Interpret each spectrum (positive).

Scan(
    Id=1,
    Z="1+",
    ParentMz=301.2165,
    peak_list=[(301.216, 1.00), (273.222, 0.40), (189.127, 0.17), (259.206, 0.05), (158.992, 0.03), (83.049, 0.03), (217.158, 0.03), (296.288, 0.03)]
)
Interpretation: Ion formula C20H29O2+; adduct and structure open. Retention 331 s.
Structure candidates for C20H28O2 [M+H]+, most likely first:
  CC12CCC(C(=C3C(=O)C4(C)CCC3C4(C)C)C1=O)C2(C)C: 9%
  O=CCc1cc(CCCC2CC2)cc(CCCC2CC2)c1O: 4%
  1-(6-methyl-2-pentyl-8-propan-2-yl-4H-chromen-3-yl)ethanone, CCCCCC1=C(C(C)=O)Cc2cc(C)cc(C(C)C)c2O1: 3%
  not listed: 84%
Fragment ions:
  301.216 C20H29O2+ precursor
  273.222 C19H29O+ (loss of CO)
  259.206 C18H27O+ (loss of C2H2O)
  217.158 C15H21O+ (loss of C5H8O)
  189.127 C13H17O+ (loss of C7H12O)
  83.049 C5H7O+

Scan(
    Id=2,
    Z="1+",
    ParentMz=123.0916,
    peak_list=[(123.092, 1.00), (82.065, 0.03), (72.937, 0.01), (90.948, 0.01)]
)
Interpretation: Ion formula C7H11N2+; adduct and structure open. Retention 707 s.
Fragment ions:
  123.092 C7H11N2+ precursor
  82.065 C5H8N+ (loss of C2H3N)

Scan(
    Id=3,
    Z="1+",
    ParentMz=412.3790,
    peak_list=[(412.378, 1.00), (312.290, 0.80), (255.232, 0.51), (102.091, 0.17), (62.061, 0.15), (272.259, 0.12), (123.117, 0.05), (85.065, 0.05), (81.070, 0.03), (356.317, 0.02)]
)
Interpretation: C25H50NO3+; most likely C25H49NO3 as [M+H]+. No structure assigned. Likely class: Fatty Acyls. Retention 393 s.
Structure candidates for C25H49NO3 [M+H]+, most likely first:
  CCCCCCCCCCCCCC(=O)OCCN1C(C)(C)CC(O)CC1(C)C (in silico): 18%
  not listed: 82%
Fragment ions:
  412.378 C25H50NO3+ precursor
  312.290 C19H38NO2+ (loss of C6H12O)
  272.259 C16H34NO2+ (loss of C9H16O)
  255.232 C16H31O2+ (loss of C9H19NO)
  123.117 C9H15+
  102.091 C5H12NO+
  85.065 C5H9O+
  62.061 C2H8NO+

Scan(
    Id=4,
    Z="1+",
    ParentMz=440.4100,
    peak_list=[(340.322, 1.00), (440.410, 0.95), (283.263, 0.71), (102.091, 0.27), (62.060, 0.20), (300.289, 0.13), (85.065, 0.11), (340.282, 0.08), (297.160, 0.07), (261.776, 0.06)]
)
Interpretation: C27H54NO3+; most likely C27H53NO3 as [M+H]+. No structure assigned. Likely class: Fatty Acyls. Retention 437 s.
Structure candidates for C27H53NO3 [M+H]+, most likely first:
  CCCCCCCCCCCCCCCC(=O)OCCN1C(C)(C)CC(O)CC1(C)C (in silico): 20%
  not listed: 80%
Fragment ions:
  440.410 C27H54NO3+ precursor
  340.322 C21H42NO2+ (loss of C6H12O)
  300.289 C18H38NO2+ (loss of C9H16O)
  283.263 C18H35O2+ (loss of C9H19NO)
  102.091 C5H12NO+
  85.065 C5H9O+
  62.060 C2H8NO+

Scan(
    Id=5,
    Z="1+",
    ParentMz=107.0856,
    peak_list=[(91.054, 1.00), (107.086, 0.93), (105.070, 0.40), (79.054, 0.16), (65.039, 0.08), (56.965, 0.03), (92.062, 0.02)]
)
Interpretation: Ion formula C8H11+; adduct and structure open. Retention 334 s.
Fragment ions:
  107.086 C8H11+ precursor
  91.054 C7H7+ (loss of CH4)
  79.054 C6H7+ (loss of C2H4)
  65.039 C5H5+ (loss of C3H6)

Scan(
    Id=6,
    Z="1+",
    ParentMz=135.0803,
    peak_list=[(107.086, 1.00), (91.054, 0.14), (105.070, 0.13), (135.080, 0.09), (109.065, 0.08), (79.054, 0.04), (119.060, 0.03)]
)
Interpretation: Ion formula C9H11O+; adduct and structure open. Likely class: Benzene and substituted derivatives. Retention 333 s.
Fragment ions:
  135.080 C9H11O+ precursor
  109.065 C7H9O+ (loss of C2H2)
  107.086 C8H11+ (loss of CO)
  105.070 C8H9+ (loss of CH2O)
  91.054 C7H7+ (loss of C2H4O)
  79.054 C6H7+ (loss of C3H4O)

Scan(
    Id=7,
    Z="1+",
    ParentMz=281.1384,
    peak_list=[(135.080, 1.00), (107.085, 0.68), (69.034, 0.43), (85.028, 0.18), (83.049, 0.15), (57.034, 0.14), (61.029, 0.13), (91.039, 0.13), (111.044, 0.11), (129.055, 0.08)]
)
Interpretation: Ion formula C15H21O5+; adduct and structure open. Retention 332 s.
Structure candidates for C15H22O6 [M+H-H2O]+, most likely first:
  Cc1ccc(C2OC(CO)C(O)C(C(O)CO)O2)cc1C: 27%
  Cc1ccc(C2OCC(O)C(C(O)C(O)CO)O2)cc1C: 9%
  Cc1ccc(C2OCC(O)C(C(O)C(O)CO)O2)c(C)c1: 7%
  not listed: 57%
Fragment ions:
  135.080 C9H11O+ (loss of C6H10O4)
  129.055 C6H9O3+ (loss of C9H12O2)
  111.044 C6H7O2+ (loss of C9H14O3)
  107.085 C8H11+ (loss of C7H10O5)
  91.039 C3H7O3+ (loss of C12H14O2)
  85.028 C4H5O2+ (loss of C11H16O3)
  83.049 C5H7O+ (loss of C10H14O4)
  69.034 C4H5O+
  61.029 C2H5O2+
  57.034 C3H5O+

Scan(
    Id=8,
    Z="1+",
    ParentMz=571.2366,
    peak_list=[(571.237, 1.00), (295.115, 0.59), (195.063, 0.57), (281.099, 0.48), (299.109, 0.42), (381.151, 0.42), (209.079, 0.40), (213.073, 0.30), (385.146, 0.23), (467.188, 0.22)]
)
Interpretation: C25H40NaO13+; most likely C25H40O13 as [M+Na]+. No structure assigned. Likely class: Carboxylic acids and derivatives. Retention 317 s.
Structure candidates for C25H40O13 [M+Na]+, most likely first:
  COC(=O)CC(C)OC(=O)CC(C)OC(=O)CC(C)OC(=O)CC(C)OC(=O)CC(C)OC(=O)CC(C)O (in silico): 18%
  CCC(O)C(=O)OC(CC)C(=O)OC(CC)C(=O)OC(CC)C(=O)OC(CC)C(=O)OC(CC)C(=O)OC: 4%
  not listed: 78%
Fragment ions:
  571.237 C25H40NaO13+ precursor
  467.188 C21H32NaO10+ (loss of C4H8O3)
  385.146 C16H26NaO9+ (loss of C9H14O4)
  381.151 C17H26NaO8+ (loss of C8H14O5)
  299.109 C12H20NaO7+
  295.115 C13H20NaO6+
  281.099 C12H18NaO6+
  213.073 C8H14NaO5+
  209.079 C9H14NaO4+
  195.063 C8H12NaO4+

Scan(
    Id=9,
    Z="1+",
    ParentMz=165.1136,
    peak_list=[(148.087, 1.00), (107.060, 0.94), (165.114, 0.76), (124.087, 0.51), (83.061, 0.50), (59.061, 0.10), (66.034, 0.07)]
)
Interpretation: Ion formula C8H13N4+; adduct and structure open. Retention 709 s.
Fragment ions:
  165.114 C8H13N4+ precursor
  148.087 C8H10N3+ (loss of NH3)
  124.087 C6H10N3+ (loss of C2H3N)
  107.060 C6H7N2+ (loss of C2H6N2)
  83.061 C4H7N2+ (loss of C4H6N2)
  66.034 C4H4N+ (loss of C4H9N3)
  59.061 C2H7N2+ (loss of C6H6N2)

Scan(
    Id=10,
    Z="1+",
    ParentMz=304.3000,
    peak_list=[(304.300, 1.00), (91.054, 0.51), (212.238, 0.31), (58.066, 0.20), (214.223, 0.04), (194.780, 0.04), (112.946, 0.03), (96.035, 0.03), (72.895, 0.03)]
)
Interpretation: Benzododecinium, CCCCCCCCCCCC[N+](C)(C)Cc1ccccc1 or a close isomer (C21H38N, [M]+). Likely class: Benzene and substituted derivatives. Retention 383 s.
Structure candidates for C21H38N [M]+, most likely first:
  Benzododecinium, CCCCCCCCCCCC[N+](C)(C)Cc1ccccc1: 96%
  not listed: 4%
Fragment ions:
  304.300 C21H38N+ precursor
  212.238 C14H30N+ (loss of C7H8)
  91.054 C7H7+
  58.066 C3H8N+

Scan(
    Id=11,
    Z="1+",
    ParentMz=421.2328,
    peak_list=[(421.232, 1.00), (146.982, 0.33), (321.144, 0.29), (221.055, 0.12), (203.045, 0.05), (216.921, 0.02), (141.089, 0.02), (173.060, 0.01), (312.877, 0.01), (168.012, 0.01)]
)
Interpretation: C18H39NaO7P+; most likely C18H39O7P as [M+Na]+. No structure assigned. Likely class: Organic phosphoric acids and derivatives. Retention 394 s.
Structure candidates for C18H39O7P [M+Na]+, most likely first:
  Tri(butoxyethyl)phosphate, CCCCOCCOP(=O)(OCCOCCCC)OCCOCCCC: 17%
  not listed: 83%
Fragment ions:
  421.232 C18H39NaO7P+ precursor
  321.144 C12H27NaO6P+ (loss of C6H12O)
  221.055 C6H15NaO5P+
  203.045 C6H13NaO4P+
  146.982 C2H5NaO4P+
  141.089 C6H14NaO2+

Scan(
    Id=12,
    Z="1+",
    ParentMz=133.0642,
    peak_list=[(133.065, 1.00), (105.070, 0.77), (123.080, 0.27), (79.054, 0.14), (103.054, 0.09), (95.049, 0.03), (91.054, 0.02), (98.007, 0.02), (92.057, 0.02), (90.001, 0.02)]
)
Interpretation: Ion formula C9H9O+; adduct and structure open. Likely class: Benzene and substituted derivatives. Retention 334 s.
Fragment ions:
  133.065 C9H9O+ precursor
  105.070 C8H9+ (loss of CO)
  103.054 C8H7+ (loss of CH2O)
  95.049 C6H7O+ (loss of C3H2)
  79.054 C6H7+ (loss of C3H2O)

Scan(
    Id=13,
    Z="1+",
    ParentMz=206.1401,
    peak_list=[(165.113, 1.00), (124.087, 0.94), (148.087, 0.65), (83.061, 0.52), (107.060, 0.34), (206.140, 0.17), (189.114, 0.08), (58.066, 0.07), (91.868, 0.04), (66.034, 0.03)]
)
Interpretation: Ion formula C10H16N5+; adduct and structure open. Retention 710 s.
Fragment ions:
  206.140 C10H16N5+ precursor
  189.114 C10H13N4+ (loss of NH3)
  165.113 C8H13N4+ (loss of C2H3N)
  148.087 C8H10N3+ (loss of C2H6N2)
  124.087 C6H10N3+ (loss of C4H6N2)
  107.060 C6H7N2+ (loss of C4H9N3)
  83.061 C4H7N2+ (loss of C6H9N3)
  58.066 C3H8N+ (loss of C7H8N4)

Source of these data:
Source given for the study: environmental samples
Instrument: Q Exactive
Method: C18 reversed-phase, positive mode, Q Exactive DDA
Material: soil
Project: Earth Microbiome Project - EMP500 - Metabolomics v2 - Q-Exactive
